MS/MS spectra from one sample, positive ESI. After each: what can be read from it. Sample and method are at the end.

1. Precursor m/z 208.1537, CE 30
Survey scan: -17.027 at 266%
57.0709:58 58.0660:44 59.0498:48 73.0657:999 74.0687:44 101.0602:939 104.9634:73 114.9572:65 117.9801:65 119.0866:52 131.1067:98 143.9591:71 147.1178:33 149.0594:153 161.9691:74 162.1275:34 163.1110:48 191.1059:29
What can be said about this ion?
C9H22NO4+; most likely C9H18O4 as [M+NH4]+. No structure assigned. Estimated probability 0.98. RT 590 s.
Assigned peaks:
- m/z 131.1067 C7H15O2+
- m/z 119.0866 C9H11+
- m/z 101.0602 C5H9O2+
- m/z 73.0657 C4H9O+
- m/z 59.0498 C3H7O+
- m/z 57.0709 C4H9+
Structure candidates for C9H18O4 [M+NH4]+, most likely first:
- 1-(1-methoxypropan-2-yloxy)propan-2-yl acetate, COCC(C)OCC(C)OC(C)=O: 0.24
- 2-(1-methoxypropan-2-yloxy)propyl acetate, COCC(C)OC(C)COC(C)=O: 0.05
- 2-(2-methoxypropoxy)propyl acetate, COC(C)COC(C)COC(C)=O: 0.05
- something else: 0.66

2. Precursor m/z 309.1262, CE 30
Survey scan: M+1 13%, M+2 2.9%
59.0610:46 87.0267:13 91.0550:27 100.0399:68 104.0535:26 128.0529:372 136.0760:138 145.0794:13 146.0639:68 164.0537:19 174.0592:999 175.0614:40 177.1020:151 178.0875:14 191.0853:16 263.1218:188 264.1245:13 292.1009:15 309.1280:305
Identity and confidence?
The ion is C15H21N2O3S+. Class: Carboxylic acids and derivatives. Estimated probability 0.99. RT 579 s.
Assigned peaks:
- m/z 309.1280 C15H21N2O3S+ precursor
- m/z 263.1218 C14H19N2OS+
- m/z 177.1020 C10H13N2O+
- m/z 174.0592 C7H12NO2S+
- m/z 146.0639 C6H12NOS+
- m/z 136.0760 C8H10NO+
- m/z 128.0529 C6H10NS+
- m/z 100.0399 C4H6NO2+
- m/z 59.0610 C2H7N2+

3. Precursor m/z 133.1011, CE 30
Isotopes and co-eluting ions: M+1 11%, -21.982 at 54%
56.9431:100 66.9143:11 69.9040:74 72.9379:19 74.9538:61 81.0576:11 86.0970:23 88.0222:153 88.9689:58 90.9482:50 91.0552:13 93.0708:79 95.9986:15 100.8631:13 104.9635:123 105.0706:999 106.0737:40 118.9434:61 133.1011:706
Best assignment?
The ion is C10H13+. Estimated probability 0.99. RT 619 s.
Assigned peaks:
- m/z 133.1011 C10H13+ precursor
- m/z 105.0706 C8H9+
- m/z 93.0708 C7H9+

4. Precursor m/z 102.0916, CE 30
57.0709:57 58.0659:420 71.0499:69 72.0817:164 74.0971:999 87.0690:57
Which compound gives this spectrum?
The ion is C5H12NO+. Estimated probability 0.94. RT 611 s.
Assigned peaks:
- m/z 74.0971 C4H12N+
- m/z 72.0817 C4H10N+
- m/z 71.0499 C4H7O+
- m/z 58.0659 C3H8N+
- m/z 57.0709 C4H9+

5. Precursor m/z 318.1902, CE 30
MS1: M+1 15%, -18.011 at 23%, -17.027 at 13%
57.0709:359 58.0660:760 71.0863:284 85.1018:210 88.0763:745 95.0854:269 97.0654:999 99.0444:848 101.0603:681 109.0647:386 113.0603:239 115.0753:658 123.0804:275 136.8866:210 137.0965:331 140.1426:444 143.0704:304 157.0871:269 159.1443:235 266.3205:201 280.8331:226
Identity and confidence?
The ion is C15H28NO6+. Estimated probability 0.94. RT 594 s.
Assigned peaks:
- m/z 157.0871 C8H13O3+
- m/z 143.0704 C7H11O3+
- m/z 137.0965 C9H13O+
- m/z 123.0804 C8H11O+
- m/z 115.0753 C6H11O2+
- m/z 113.0603 C6H9O2+
- m/z 109.0647 C7H9O+
- m/z 101.0603 C5H9O2+
- m/z 99.0444 C5H7O2+
- m/z 97.0654 C6H9O+
- m/z 95.0854 C7H11+
- m/z 85.1018 C6H13+
- m/z 71.0863 C5H11+
- m/z 57.0709 C4H9+

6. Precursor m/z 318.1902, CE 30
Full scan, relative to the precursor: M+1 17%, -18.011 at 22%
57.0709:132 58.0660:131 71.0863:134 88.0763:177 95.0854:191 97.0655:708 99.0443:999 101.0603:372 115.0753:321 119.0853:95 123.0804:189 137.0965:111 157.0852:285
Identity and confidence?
The ion is C15H28NO6+. Estimated probability 0.98. RT 584 s.
Assigned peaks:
- m/z 137.0965 C9H13O+
- m/z 123.0804 C8H11O+
- m/z 119.0853 C9H11+
- m/z 115.0753 C6H11O2+
- m/z 101.0603 C5H9O2+
- m/z 99.0443 C5H7O2+
- m/z 97.0655 C6H9O+
- m/z 95.0854 C7H11+
- m/z 71.0863 C5H11+
- m/z 57.0709 C4H9+

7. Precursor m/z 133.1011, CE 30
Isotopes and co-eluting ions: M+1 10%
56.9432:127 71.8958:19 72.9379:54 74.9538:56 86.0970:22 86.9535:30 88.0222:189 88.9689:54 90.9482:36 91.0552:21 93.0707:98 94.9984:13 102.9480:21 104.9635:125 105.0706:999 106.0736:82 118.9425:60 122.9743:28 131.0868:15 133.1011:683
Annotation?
The ion is C10H13+. Estimated probability 0.99. RT 608 s.
Assigned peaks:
- m/z 133.1011 C10H13+ precursor
- m/z 105.0706 C8H9+
- m/z 93.0707 C7H9+

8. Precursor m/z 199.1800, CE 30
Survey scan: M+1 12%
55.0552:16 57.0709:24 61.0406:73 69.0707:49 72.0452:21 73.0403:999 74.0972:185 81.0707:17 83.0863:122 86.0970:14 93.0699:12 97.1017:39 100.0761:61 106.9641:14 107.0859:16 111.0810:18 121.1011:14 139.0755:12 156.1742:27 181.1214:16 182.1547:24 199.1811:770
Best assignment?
C11H23N2O+; most likely C11H22N2O as [M+H]+. No structure assigned. Estimated probability 0.95. RT 589 s.
Assigned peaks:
- m/z 199.1811 C11H23N2O+ precursor
- m/z 100.0761 C5H10NO+
- m/z 83.0863 C6H11+
- m/z 74.0972 C4H12N+
- m/z 73.0403 C2H5N2O+
- m/z 69.0707 C5H9+

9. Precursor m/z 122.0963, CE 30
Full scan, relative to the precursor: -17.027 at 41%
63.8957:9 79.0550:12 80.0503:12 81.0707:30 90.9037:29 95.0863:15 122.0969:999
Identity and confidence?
The ion is C8H12N+. Estimated probability 0.99. RT 589 s.
Assigned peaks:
- m/z 122.0969 C8H12N+ precursor
- m/z 95.0863 C7H11+
- m/z 81.0707 C6H9+
- m/z 80.0503 C5H6N+
- m/z 79.0550 C6H7+

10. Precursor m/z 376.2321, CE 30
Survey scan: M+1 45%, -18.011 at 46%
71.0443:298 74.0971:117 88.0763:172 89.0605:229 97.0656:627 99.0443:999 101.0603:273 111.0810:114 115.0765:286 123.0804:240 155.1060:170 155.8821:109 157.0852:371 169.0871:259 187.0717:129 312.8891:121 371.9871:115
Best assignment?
The ion is C18H34NO7+. Estimated probability 0.95. RT 582 s.
Assigned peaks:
- m/z 169.0871 C9H13O3+
- m/z 123.0804 C8H11O+
- m/z 115.0765 C6H11O2+
- m/z 111.0810 C7H11O+
- m/z 101.0603 C5H9O2+
- m/z 99.0443 C5H7O2+
- m/z 97.0656 C6H9O+
- m/z 89.0605 C4H9O2+

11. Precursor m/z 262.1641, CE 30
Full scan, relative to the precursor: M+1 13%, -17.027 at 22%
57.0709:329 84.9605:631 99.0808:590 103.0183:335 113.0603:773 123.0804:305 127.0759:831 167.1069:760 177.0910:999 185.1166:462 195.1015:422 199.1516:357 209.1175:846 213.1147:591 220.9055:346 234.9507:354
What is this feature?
C12H24NO5+; most likely C12H20O5 as [M+NH4]+. No structure assigned. Estimated probability 0.92. RT 588 s.
Assigned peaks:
- m/z 209.1175 C12H17O3+
- m/z 195.1015 C11H15O3+
- m/z 177.0910 C11H13O2+
- m/z 167.1069 C10H15O2+
- m/z 127.0759 C7H11O2+
- m/z 123.0804 C8H11O+
- m/z 113.0603 C6H9O2+
- m/z 99.0808 C6H11O+
- m/z 57.0709 C4H9+

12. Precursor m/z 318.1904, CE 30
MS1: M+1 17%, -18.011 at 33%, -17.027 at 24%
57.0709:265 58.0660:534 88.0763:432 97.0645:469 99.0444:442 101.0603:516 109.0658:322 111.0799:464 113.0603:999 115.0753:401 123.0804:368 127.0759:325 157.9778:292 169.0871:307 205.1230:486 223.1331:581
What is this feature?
The ion is C15H28NO6+. Estimated probability 0.95. RT 605 s.
Assigned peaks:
- m/z 223.1331 C13H19O3+
- m/z 205.1230 C13H17O2+
- m/z 169.0871 C9H13O3+
- m/z 127.0759 C7H11O2+
- m/z 123.0804 C8H11O+
- m/z 115.0753 C6H11O2+
- m/z 113.0603 C6H9O2+
- m/z 111.0799 C7H11O+
- m/z 109.0658 C7H9O+
- m/z 101.0603 C5H9O2+
- m/z 99.0444 C5H7O2+
- m/z 97.0645 C6H9O+
- m/z 57.0709 C4H9+

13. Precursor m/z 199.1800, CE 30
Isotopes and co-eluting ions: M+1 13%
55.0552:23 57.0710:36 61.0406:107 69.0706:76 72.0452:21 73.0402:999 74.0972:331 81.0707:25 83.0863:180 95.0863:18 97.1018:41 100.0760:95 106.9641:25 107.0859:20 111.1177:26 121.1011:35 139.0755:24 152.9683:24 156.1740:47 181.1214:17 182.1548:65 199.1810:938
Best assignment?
C11H23N2O+; most likely C11H22N2O as [M+H]+. No structure assigned. Estimated probability 0.90. RT 600 s.
Assigned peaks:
- m/z 199.1810 C11H23N2O+ precursor
- m/z 182.1548 C11H20NO+
- m/z 100.0760 C5H10NO+
- m/z 97.1018 C7H13+
- m/z 83.0863 C6H11+
- m/z 74.0972 C4H12N+
- m/z 73.0402 C2H5N2O+
- m/z 69.0706 C5H9+
Structure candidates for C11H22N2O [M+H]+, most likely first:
- 3-cyclohexyl-1,1-diethylurea, CCN(CC)C(=O)NC1CCCCC1: 0.10
- something else: 0.90

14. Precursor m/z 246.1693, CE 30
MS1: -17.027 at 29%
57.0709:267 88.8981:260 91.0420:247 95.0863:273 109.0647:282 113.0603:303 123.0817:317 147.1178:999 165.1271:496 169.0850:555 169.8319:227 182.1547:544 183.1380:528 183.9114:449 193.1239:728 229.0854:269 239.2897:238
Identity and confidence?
The ion is C12H24NO4+. Estimated probability 0.93. RT 605 s.
Assigned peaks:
- m/z 193.1239 C12H17O2+
- m/z 183.1380 C11H19O2+
- m/z 182.1547 C11H20NO+
- m/z 165.1271 C11H17O+
- m/z 147.1178 C11H15+
- m/z 123.0817 C8H11O+
- m/z 113.0603 C6H9O2+
- m/z 109.0647 C7H9O+
- m/z 95.0863 C7H11+
- m/z 91.0420 C6H5N+•
- m/z 57.0709 C4H9+

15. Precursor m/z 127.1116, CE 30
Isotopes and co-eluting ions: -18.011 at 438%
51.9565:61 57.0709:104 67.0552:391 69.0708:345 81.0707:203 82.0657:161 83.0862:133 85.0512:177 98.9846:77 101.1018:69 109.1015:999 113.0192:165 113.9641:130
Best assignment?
C8H15O+; most likely C8H14O as [M+H]+. No structure assigned. Class: Organooxygen compounds. Estimated probability 0.96. RT 579 s.
Assigned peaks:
- m/z 109.1015 C8H13+
- m/z 83.0862 C6H11+
- m/z 81.0707 C6H9+
- m/z 69.0708 C5H9+
- m/z 67.0552 C5H7+
- m/z 57.0709 C4H9+
Structure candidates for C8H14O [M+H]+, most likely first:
- sulcatone, CC(=O)CCC=C(C)C: 0.26
- 5-Octen-2-one, CCC=CCCC(C)=O: 0.05
- 3,5-dimethylcyclohexanone, CC1CC(=O)CC(C)C1: 0.04
- 5-Methyl-5-hepten-2-one, CC=C(C)CCC(C)=O: 0.03
- something else: 0.62

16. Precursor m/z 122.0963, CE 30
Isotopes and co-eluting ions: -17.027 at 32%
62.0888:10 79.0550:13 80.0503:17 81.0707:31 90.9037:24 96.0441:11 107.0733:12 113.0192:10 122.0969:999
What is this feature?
The ion is C8H12N+. Estimated probability 0.92. RT 578 s.
Assigned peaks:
- m/z 122.0969 C8H12N+ precursor
- m/z 107.0733 C7H9N+•
- m/z 81.0707 C6H9+
- m/z 80.0503 C5H6N+
- m/z 79.0550 C6H7+

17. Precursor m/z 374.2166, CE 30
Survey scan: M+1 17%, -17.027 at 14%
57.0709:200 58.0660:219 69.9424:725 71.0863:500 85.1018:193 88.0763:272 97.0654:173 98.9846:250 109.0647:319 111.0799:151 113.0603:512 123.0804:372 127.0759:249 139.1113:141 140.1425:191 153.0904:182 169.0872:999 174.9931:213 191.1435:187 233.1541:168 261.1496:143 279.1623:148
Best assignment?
The ion is C18H32NO7+. Estimated probability 0.98. RT 606 s.
Assigned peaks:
- m/z 261.1496 C16H21O3+
- m/z 233.1541 C15H21O2+
- m/z 191.1435 C13H19O+
- m/z 169.0872 C9H13O3+
- m/z 139.1113 C9H15O+
- m/z 127.0759 C7H11O2+
- m/z 123.0804 C8H11O+
- m/z 113.0603 C6H9O2+
- m/z 111.0799 C7H11O+
- m/z 109.0647 C7H9O+
- m/z 97.0654 C6H9O+
- m/z 85.1018 C6H13+
- m/z 71.0863 C5H11+
- m/z 57.0709 C4H9+

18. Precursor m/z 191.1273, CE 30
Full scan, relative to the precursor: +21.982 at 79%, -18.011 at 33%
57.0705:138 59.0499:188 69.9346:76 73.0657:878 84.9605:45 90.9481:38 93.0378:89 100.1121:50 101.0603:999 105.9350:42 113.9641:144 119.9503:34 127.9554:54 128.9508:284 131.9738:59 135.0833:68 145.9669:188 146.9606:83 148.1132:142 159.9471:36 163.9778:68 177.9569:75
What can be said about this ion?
C9H19O4+; most likely C9H18O4 as [M+H]+. No structure assigned. Estimated probability 0.92. RT 577 s.
Assigned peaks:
- m/z 101.0603 C5H9O2+
- m/z 73.0657 C4H9O+
- m/z 59.0499 C3H7O+
- m/z 57.0705 C4H9+

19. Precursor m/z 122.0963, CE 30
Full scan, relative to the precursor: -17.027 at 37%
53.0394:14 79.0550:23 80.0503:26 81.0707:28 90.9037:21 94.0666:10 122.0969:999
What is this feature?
The ion is C8H12N+. Estimated probability 0.95. RT 599 s.
Assigned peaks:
- m/z 122.0969 C8H12N+ precursor
- m/z 81.0707 C6H9+
- m/z 80.0503 C5H6N+
- m/z 79.0550 C6H7+
- m/z 53.0394 C4H5+

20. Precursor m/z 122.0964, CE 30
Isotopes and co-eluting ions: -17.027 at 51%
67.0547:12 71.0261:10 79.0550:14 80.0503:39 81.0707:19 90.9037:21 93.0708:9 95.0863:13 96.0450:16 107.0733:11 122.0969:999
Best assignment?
The ion is C8H12N+. Estimated probability 0.95. RT 610 s.
Assigned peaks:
- m/z 122.0969 C8H12N+ precursor
- m/z 107.0733 C7H9N+•
- m/z 95.0863 C7H11+
- m/z 93.0708 C7H9+
- m/z 81.0707 C6H9+
- m/z 80.0503 C5H6N+
- m/z 79.0550 C6H7+
- m/z 67.0547 C5H7+

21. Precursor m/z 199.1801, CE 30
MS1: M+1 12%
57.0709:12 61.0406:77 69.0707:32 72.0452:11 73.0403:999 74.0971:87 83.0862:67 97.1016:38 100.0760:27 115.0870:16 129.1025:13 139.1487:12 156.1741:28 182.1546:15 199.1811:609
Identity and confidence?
C11H23N2O+; most likely C11H22N2O as [M+H]+. No structure assigned. Estimated probability 0.94. RT 579 s.
Assigned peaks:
- m/z 199.1811 C11H23N2O+ precursor
- m/z 83.0862 C6H11+
- m/z 74.0971 C4H12N+
- m/z 73.0403 C2H5N2O+

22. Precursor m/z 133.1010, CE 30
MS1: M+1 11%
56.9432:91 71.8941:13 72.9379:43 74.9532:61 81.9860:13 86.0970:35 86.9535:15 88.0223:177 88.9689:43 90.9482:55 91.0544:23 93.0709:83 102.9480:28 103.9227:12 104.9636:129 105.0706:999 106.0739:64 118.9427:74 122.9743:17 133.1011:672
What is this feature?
The ion is C10H13+. Estimated probability 0.99. RT 598 s.
Assigned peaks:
- m/z 133.1011 C10H13+ precursor
- m/z 105.0706 C8H9+
- m/z 93.0709 C7H9+

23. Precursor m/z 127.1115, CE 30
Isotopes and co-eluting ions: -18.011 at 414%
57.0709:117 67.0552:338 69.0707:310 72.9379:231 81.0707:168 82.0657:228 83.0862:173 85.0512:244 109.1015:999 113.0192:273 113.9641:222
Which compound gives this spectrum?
C8H15O+; most likely C8H14O as [M+H]+. No structure assigned. Class: Organooxygen compounds. Estimated probability 0.95. RT 589 s.
Assigned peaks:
- m/z 109.1015 C8H13+
- m/z 83.0862 C6H11+
- m/z 81.0707 C6H9+
- m/z 69.0707 C5H9+
- m/z 67.0552 C5H7+
- m/z 57.0709 C4H9+
Structure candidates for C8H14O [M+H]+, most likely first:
- sulcatone, CC(=O)CCC=C(C)C: 0.26
- 5-Octen-2-one, CCC=CCCC(C)=O: 0.05
- 3,5-dimethylcyclohexanone, CC1CC(=O)CC(C)C1: 0.04
- 5-Methyl-5-hepten-2-one, CC=C(C)CCC(C)=O: 0.03
- something else: 0.62

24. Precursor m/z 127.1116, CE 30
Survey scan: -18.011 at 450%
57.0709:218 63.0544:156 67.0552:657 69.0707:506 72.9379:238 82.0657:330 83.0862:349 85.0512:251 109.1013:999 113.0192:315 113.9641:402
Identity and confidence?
The ion is C8H15O+. This ion alone may not settle the call. Estimated probability 0.92. RT 600 s.
Assigned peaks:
- m/z 109.1013 C8H13+
- m/z 83.0862 C6H11+
- m/z 69.0707 C5H9+
- m/z 67.0552 C5H7+
- m/z 57.0709 C4H9+

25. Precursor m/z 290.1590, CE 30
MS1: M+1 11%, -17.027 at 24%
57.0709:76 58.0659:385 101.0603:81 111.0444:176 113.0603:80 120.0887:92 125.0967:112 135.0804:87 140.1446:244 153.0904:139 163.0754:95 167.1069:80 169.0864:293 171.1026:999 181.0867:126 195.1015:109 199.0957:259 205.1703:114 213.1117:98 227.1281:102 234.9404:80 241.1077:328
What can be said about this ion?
The ion is C13H24NO6+. Estimated probability 0.99. RT 597 s.
Assigned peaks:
- m/z 241.1077 C12H17O5+
- m/z 227.1281 C12H19O4+
- m/z 195.1015 C11H15O3+
- m/z 181.0867 C10H13O3+
- m/z 171.1026 C9H15O3+
- m/z 169.0864 C9H13O3+
- m/z 167.1069 C10H15O2+
- m/z 163.0754 C10H11O2+
- m/z 135.0804 C9H11O+
- m/z 125.0967 C8H13O+
- m/z 113.0603 C6H9O2+
- m/z 111.0444 C6H7O2+
- m/z 101.0603 C5H9O2+
- m/z 57.0709 C4H9+

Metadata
Source: Homo sapiens
Instrument: Agilent 6545 QTOF
Genotype: control (empty vector)
Strain: MDA-MB-231
Material: breast cancer cells
Extract: 80% methanol
Sample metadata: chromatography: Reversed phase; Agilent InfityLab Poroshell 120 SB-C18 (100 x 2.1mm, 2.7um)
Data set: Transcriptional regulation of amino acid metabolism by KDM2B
